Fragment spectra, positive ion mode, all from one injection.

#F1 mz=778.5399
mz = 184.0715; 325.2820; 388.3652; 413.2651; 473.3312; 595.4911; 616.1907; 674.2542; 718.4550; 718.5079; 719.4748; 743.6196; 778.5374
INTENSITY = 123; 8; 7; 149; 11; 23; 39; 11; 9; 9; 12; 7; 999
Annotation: phosphatidylcholine; PC 36:6; C44H76NO8P; [M+H]+. Retention time: 5.4 min.
Peak formulas, by exact mass: m/z 184.0715 C9H12O4+• | m/z 778.5374 C44H77NO8P+ precursor

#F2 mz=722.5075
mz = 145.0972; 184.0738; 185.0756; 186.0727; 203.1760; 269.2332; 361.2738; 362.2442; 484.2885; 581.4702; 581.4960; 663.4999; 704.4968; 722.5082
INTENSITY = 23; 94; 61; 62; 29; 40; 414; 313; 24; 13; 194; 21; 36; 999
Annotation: Composition C41H73NO7P+; not identified further. Class: Glycerophospholipids. Retention time: 6.1 min.
Peak formulas, by exact mass: m/z 184.0738 C5H15NO4P+ | m/z 361.2738 C23H37O3+ | m/z 362.2442 C18H37NO4P+ | m/z 704.4968 C41H71NO6P+ (loss of H2O) | m/z 722.5082 C41H73NO7P+ precursor

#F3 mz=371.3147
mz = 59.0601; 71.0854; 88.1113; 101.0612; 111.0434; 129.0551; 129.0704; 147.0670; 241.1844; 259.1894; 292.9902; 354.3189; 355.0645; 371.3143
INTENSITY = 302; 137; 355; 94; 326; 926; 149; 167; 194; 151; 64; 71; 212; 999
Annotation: C22H43O4+; most likely C22H42O4 as [M+H]+. No structure assigned. Class: Fatty Acyls. Retention time: 3.7 min.
Peak formulas, by exact mass: m/z 71.0854 C5H11+ | m/z 111.0434 C6H7O2+ | m/z 129.0551 C6H9O3+ | m/z 129.0704 C10H9+ | m/z 259.1894 C14H27O4+ (loss of C8H16) | m/z 371.3143 C22H43O4+ precursor
Possible structures for C22H42O4 [M+H]+ (probability): Dioctyl adipate, CCCCCCCCOC(=O)CCCCC(=O)OCCCCCCCC: 0.30 | Di(2-ethylhexyl) adipate, CCCCC(CC)COC(=O)CCCCC(=O)OCC(CC)CCCC: 0.21 | other: 0.49

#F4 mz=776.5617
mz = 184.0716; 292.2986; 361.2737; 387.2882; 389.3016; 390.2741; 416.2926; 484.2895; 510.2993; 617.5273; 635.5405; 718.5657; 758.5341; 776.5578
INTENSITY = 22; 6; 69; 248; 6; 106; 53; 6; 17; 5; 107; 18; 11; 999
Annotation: Composition C45H79NO7P+; not identified further. Class: Glycerophospholipids. Retention time: 6.9 min.
Peak formulas, by exact mass: m/z 361.2737 C23H37O3+ | m/z 387.2882 C25H39O3+ | m/z 390.2741 C20H41NO4P+ | m/z 510.2993 C27H45NO6P+ | m/z 635.5405 C43H71O3+ (loss of C2H8NO4P) | m/z 776.5578 C45H79NO7P+ precursor

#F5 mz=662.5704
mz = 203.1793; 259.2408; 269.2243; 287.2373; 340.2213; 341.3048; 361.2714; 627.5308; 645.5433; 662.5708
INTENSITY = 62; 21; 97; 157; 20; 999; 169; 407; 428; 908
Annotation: Head-group and chain ions give diacylglycerol: DG 18:0_20:4, C41H72O5, [M+NH4]+. Double-bond positions are not determined. Retention time: 8.1 min.
Peak formulas, by exact mass: m/z 203.1793 C15H23+ | m/z 269.2243 C20H29+ | m/z 287.2373 C20H31O+ | m/z 341.3048 C21H41O3+ | m/z 361.2714 C23H37O3+ | m/z 627.5308 C41H71O4+ (loss of H2O + NH3) | m/z 645.5433 C41H73O5+ (loss of NH3) | m/z 662.5708 C41H76NO5+ precursor

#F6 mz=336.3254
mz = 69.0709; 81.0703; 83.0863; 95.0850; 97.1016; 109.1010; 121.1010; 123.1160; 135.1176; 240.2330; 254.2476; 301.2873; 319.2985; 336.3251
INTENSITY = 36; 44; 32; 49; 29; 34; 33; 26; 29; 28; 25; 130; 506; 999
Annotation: Composition C22H42NO+; not identified further. Retention time: 3.8 min.
Peak formulas, by exact mass: m/z 81.0703 C6H9+ | m/z 95.0850 C7H11+ | m/z 97.1016 C7H13+ | m/z 109.1010 C8H13+ | m/z 121.1010 C9H13+ | m/z 123.1160 C9H15+ | m/z 240.2330 C15H30NO+ (loss of C7H12) | m/z 254.2476 C16H32NO+ (loss of C6H10) | m/z 301.2873 C22H37+ (loss of H2O + NH3) | m/z 319.2985 C22H39O+ (loss of NH3) | m/z 336.3251 C22H42NO+ precursor

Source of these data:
Organism or sample type: Homo sapiens
This injection: material: plasma
Title: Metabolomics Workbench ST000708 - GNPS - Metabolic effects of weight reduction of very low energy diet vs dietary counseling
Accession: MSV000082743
